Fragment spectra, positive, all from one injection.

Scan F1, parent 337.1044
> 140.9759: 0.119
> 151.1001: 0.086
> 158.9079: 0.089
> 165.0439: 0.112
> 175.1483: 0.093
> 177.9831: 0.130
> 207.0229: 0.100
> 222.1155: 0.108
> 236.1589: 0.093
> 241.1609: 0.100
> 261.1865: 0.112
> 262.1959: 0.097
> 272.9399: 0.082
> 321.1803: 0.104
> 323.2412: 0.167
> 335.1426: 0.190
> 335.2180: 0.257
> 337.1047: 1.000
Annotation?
No annotation. Observed at 6.1 min.

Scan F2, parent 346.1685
> 123.0807: 0.034
> 126.0223: 0.021
> 179.1434: 1.000 "C12H19O+"
> 180.1462: 0.106
> 221.1553: 0.036
> 346.1693: 0.727 "C16H28NO5S+ precursor"
Annotation?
Composition C16H28NO5S+; not identified further. Observed at 6.3 min.

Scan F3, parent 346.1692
> 123.0824: 0.029
> 179.1434: 1.000 "C12H19O+"
> 180.1482: 0.182
> 193.1572: 0.058 "C13H21O+"
> 346.1690: 0.779 "C16H28NO5S+ precursor"
What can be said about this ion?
Composition C16H28NO5S+; not identified further. Observed at 6.3 min.

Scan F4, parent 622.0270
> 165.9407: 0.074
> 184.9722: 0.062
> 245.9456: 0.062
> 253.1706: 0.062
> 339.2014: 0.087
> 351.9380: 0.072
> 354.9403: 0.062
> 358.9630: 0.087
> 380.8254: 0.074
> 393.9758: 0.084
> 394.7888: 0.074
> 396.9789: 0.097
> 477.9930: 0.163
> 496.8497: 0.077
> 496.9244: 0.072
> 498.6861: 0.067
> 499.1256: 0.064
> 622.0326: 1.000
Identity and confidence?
No confident match or formula. Observed at 6.9 min.

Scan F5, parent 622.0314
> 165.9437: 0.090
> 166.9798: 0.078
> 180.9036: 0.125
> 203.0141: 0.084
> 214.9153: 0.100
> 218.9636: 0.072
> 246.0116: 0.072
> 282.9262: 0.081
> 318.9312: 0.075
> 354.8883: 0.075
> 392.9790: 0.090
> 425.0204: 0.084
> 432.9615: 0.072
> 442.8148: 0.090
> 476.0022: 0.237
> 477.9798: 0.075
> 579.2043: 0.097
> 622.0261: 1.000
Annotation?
Unknown. Observed at 6.9 min.

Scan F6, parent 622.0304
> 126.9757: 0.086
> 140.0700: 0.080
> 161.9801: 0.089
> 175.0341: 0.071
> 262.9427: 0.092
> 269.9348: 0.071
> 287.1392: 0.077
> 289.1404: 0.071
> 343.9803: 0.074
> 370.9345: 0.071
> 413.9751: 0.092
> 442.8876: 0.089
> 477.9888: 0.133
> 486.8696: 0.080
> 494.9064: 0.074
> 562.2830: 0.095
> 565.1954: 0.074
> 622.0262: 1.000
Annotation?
Unassigned. Observed at 7.1 min.

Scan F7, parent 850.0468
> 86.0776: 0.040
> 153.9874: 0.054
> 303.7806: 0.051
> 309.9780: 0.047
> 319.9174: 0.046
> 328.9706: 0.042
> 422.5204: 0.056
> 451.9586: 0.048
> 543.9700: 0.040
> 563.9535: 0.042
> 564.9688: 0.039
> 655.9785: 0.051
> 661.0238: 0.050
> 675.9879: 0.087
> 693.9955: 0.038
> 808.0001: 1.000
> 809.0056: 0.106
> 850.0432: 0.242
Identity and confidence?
No confident match or formula. Observed at 8.0 min.

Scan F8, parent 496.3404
> 104.1070: 0.469 "C5H14NO+"
> 124.9985: 0.078 "C2H6O4P+"
> 184.0735: 0.744 "C5H15NO4P+"
> 185.0756: 0.030
> 200.0928: 0.038 "C9H14NO4+"
> 223.8804: 0.030
> 242.2810: 0.045
> 258.1101: 0.058 "C8H21NO6P+"
> 287.1142: 0.034
> 296.9117: 0.077
> 311.9730: 0.037
> 313.2739: 0.054 "C19H37O3+"
> 421.1982: 0.032
> 427.1145: 0.041
> 455.0157: 0.039
> 470.8415: 0.031
> 492.8272: 0.032
> 496.3403: 1.000 "C24H51NO7P+ precursor"
Identity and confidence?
Level 3: LPC 16:0 | C24H50NO7P | [M+H]+. Observed at 8.3 min.

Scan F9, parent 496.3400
> 86.0949: 0.034
> 104.0904: 0.070
> 104.1088: 0.245
> 125.0014: 0.055
> 183.9702: 0.035
> 184.0733: 0.678 "C5H15NO4P+"
> 230.9706: 0.048
> 238.9378: 0.035
> 242.2979: 0.039
> 313.2640: 0.073
> 320.9760: 0.044
> 321.1140: 0.050
> 403.4448: 0.035
> 404.7813: 0.036
> 430.9272: 0.035
> 484.7622: 0.035
> 493.3152: 0.044
> 496.3410: 1.000 "C24H51NO7P+ precursor"
Which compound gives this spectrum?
Composition C24H51NO7P+; not identified further. Class: Glycerophospholipids. Observed at 8.3 min.

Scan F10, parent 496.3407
> 80.9491: 0.070
> 104.1064: 0.270 "C5H14NO+"
> 105.1106: 0.087
> 125.0000: 0.099 "C2H6O4P+"
> 158.9650: 0.105
> 166.0639: 0.076
> 184.0733: 1.000 "C5H15NO4P+"
> 185.0757: 0.070
> 209.1166: 0.067 "C12H17O3+"
> 249.0910: 0.076
> 264.8789: 0.076
> 313.2803: 0.076
> 315.1929: 0.081 "C13H32O6P+"
> 368.9679: 0.096
> 378.9167: 0.081
> 399.4224: 0.067
> 478.3267: 0.183 "C24H49NO6P+ loss of H2O"
> 496.3396: 0.991 "C24H51NO7P+ precursor"
What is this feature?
Lipid: LPC 16:0 (C24H50NO7P, [M+H]+). Branching and the place of the chain on the backbone are not determined. Observed at 8.3 min.

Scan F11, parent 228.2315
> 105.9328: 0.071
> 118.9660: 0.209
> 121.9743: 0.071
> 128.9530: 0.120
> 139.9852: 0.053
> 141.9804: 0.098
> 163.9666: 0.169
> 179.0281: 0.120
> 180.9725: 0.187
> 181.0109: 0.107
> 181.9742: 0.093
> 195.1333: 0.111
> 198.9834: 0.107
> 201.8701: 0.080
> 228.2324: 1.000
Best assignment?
Unknown. Observed at 8.9 min.

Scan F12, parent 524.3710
> 80.9467: 0.047
> 104.1087: 0.351
> 119.0840: 0.051
> 124.9984: 0.080
> 166.0674: 0.051
> 184.0729: 0.855 "C5H15NO4P+"
> 185.0765: 0.073
> 240.9390: 0.075
> 316.1725: 0.049
> 320.0636: 0.055
> 327.2059: 0.051
> 341.8471: 0.053
> 350.8589: 0.073
> 483.7375: 0.049
> 500.0210: 0.061
> 508.2994: 0.049
> 521.2966: 0.088
> 524.3716: 1.000 "C26H55NO7P+ precursor"
Which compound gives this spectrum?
Composition C26H55NO7P+; not identified further. Class: Glycerophospholipids. Observed at 9.1 min.

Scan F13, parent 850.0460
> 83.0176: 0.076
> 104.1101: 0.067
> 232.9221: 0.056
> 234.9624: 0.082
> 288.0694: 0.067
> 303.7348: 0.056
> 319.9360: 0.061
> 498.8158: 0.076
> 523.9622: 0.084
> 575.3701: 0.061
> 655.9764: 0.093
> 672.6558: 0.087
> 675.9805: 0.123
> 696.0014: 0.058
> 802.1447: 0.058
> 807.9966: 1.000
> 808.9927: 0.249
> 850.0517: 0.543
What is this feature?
Not annotated. Observed at 9.1 min.

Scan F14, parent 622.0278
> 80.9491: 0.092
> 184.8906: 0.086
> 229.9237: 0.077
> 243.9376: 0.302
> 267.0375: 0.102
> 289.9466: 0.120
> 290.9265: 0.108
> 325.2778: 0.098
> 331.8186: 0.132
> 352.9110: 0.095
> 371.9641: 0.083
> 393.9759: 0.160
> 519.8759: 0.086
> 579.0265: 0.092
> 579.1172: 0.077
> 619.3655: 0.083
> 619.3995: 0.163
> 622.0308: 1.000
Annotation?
Unassigned. Observed at 9.5 min.

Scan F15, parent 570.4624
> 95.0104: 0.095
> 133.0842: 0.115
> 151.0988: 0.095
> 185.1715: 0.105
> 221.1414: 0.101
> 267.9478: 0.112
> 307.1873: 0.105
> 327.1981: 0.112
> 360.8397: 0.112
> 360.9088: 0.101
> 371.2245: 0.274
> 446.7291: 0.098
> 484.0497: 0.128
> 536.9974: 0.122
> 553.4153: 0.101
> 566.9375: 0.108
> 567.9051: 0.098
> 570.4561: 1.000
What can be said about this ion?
Unassigned. Observed at 9.6 min.

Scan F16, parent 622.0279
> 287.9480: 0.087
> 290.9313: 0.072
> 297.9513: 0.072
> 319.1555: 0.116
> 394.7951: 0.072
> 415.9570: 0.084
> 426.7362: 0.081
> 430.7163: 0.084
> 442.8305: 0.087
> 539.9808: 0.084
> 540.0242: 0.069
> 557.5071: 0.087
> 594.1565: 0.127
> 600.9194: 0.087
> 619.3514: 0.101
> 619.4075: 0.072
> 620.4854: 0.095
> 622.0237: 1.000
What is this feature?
Unassigned. Observed at 9.8 min.

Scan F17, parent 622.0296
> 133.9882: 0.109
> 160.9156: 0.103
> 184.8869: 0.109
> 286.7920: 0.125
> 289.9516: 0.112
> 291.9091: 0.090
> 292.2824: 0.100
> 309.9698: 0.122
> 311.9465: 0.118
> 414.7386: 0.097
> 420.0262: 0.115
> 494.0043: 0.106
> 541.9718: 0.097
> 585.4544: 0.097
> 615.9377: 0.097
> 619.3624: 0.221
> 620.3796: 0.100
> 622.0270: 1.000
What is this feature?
Unknown. Observed at 11.1 min.

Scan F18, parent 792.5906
> 77.0578: 0.045
> 157.1195: 0.034
> 158.9907: 0.045
> 184.0382: 0.042
> 184.0728: 1.000 "C5H15NO4P+"
> 217.1635: 0.042
> 250.9391: 0.033
> 322.8696: 0.033
> 344.1342: 0.036
> 513.7651: 0.037
> 526.9711: 0.033
> 659.5325: 0.033
> 720.6680: 0.036
> 745.5084: 0.045
> 748.4551: 0.039
> 768.9509: 0.036
> 788.5315: 0.053
> 792.5992: 0.393 "C46H83NO7P+ precursor"
What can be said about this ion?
ether phosphatidylcholine; PC O-38:6; C46H82NO7P; [M+H]+. Observed at 11.2 min.

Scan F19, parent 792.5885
> 87.0448: 0.033
> 124.9973: 0.052
> 182.9003: 0.032
> 184.0733: 1.000 "C5H15NO4P+"
> 185.0717: 0.115
> 188.9868: 0.040
> 231.0191: 0.045 "C12H8O3P+"
> 311.2888: 0.034
> 351.7434: 0.033
> 391.1354: 0.041
> 410.7331: 0.040
> 430.0338: 0.041
> 481.8643: 0.032
> 625.9072: 0.034
> 685.6371: 0.033
> 695.1039: 0.032
> 789.5595: 0.057
> 792.5944: 0.253 "C46H83NO7P+ precursor"
Identity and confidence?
ether phosphatidylcholine; PC O-38:6; C46H82NO7P; [M+H]+. Observed at 11.2 min.

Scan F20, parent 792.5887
> 115.9643: 0.039
> 124.9997: 0.146 "C2H6O4P+"
> 132.9887: 0.034
> 157.1219: 0.029
> 184.0416: 0.028
> 184.0728: 1.000 "C5H15NO4P+"
> 185.0789: 0.046
> 284.8140: 0.053
> 292.3105: 0.039
> 384.8572: 0.027
> 452.7188: 0.032
> 502.3274: 0.038
> 737.4863: 0.034
> 747.6003: 0.039
> 769.0699: 0.039
> 789.4684: 0.058
> 790.5417: 0.051
> 792.5959: 0.379 "C46H83NO7P+ precursor"
Identity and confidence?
ether phosphatidylcholine; PC O-38:6; C46H82NO7P; [M+H]+. Observed at 11.3 min.

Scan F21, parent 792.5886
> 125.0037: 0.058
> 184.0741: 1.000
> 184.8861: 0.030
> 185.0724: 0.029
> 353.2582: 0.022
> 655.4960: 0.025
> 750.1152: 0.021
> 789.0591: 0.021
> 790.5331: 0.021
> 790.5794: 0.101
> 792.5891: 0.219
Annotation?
Lipid: PC O-38:6 (C46H82NO7P, [M+H]+). Observed at 11.4 min.

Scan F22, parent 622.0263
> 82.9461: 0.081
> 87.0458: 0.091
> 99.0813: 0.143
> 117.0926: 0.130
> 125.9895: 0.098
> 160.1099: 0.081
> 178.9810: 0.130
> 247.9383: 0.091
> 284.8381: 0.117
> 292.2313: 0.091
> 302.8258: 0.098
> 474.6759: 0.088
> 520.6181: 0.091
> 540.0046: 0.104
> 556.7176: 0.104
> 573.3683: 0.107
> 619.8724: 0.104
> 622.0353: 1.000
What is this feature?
No annotation. Observed at 11.4 min.

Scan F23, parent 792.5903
> 86.0943: 0.034
> 124.9959: 0.026
> 167.0572: 0.021
> 184.0737: 1.000 "C5H15NO4P+"
> 185.0775: 0.149
> 789.5536: 0.038
> 790.5827: 0.037
> 792.5854: 0.335 "C46H83NO7P+ precursor"
Annotation?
[M+H]+ of PC O-38:6, C46H82NO7P (rule-based lipid annotation). Observed at 11.4 min.

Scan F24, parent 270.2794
> 82.9466: 0.053
> 97.1013: 0.150 "C7H13+"
> 172.0801: 0.032
> 194.1593: 0.056
> 270.2784: 1.000 "C17H36NO+ precursor"
What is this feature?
Composition C17H36NO+; not identified further. Observed at 11.5 min.

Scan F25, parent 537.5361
> 95.0843: 0.040 "C7H11+"
> 158.9831: 0.036
> 178.8816: 0.043
> 184.8866: 0.051
> 188.0366: 0.045
> 190.8978: 0.039
> 201.1080: 0.044
> 253.2408: 0.045
> 271.9414: 0.043
> 281.2942: 0.229 "C18H37N2+"
> 282.2801: 1.000 "C18H36NO+"
> 283.2800: 0.178
> 284.2822: 0.084
> 299.3073: 0.144 "C18H39N2O+"
> 300.3130: 0.052
> 331.1668: 0.036
> 369.1068: 0.038
> 537.5364: 0.614 "C34H69N2O2+ precursor"
What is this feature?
Ion C34H69N2O2+, likely [M+H]+ of C34H68N2O2; structure open. Observed at 11.7 min.
Possible structures for C34H68N2O2 [M+H]+ (probability): 37% N-[2-(hexadecanoylamino)ethyl]hexadecanamide, CCCCCCCCCCCCCCCC(=O)NCCNC(=O)CCCCCCCCCCCCCCC; 63% not listed

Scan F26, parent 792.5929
> 115.0760: 0.025
> 184.0087: 0.023
> 184.0730: 1.000 "C5H15NO4P+"
> 185.0763: 0.031
> 186.1295: 0.023
> 302.8285: 0.031
> 386.7633: 0.024
> 452.7585: 0.026
> 515.0233: 0.023
> 722.6296: 0.021
> 731.6949: 0.038
> 757.0504: 0.025
> 785.5811: 0.022
> 789.1559: 0.023
> 789.5420: 0.027
> 789.9816: 0.021
> 790.5823: 0.112
> 792.5841: 0.501 "C46H83NO7P+ precursor"
Annotation?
Lipid: PC O-38:6 (C46H82NO7P, [M+H]+). Observed at 11.9 min.

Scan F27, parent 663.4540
> 87.0467: 0.049
> 327.0747: 0.190
> 328.0793: 0.084
> 363.1729: 0.061
> 383.0832: 0.049
> 383.1419: 0.419 "C22H24O4P+"
> 384.1433: 0.073
> 439.2024: 0.489 "C26H32O4P+"
> 440.2112: 0.150
> 495.1801: 0.047
> 495.2646: 1.000 "C30H40O4P+"
> 496.2652: 0.336
> 497.2794: 0.082
> 551.3282: 0.684 "C34H48O4P+"
> 552.3361: 0.184
> 607.3934: 0.387 "C38H56O4P+ loss of C4H8"
> 608.3923: 0.191
> 663.4540: 0.931 "C42H64O4P+ precursor"
Annotation?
[M+H]+, C42H63O4P, CC(C)(C)c1ccc(OP(=O)(Oc2ccc(C(C)(C)C)cc2C(C)(C)C)Oc2ccc(C(C)(C)C)cc2C(C)(C)C)c(C(C)(C)C)c1, Tris(2,4-di-tert-butylphenyl)phosphate [level 2]. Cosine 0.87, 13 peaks. Observed at 12.3 min.

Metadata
Source: Mus musculus
Instrument: Bruker impact HD (Q-TOF)
Preparation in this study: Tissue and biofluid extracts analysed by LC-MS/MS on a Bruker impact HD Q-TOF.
This injection: material: urine; time: embryonic day 17.5; treatment: poly(I:C) (maternal immune stimulation)
Study: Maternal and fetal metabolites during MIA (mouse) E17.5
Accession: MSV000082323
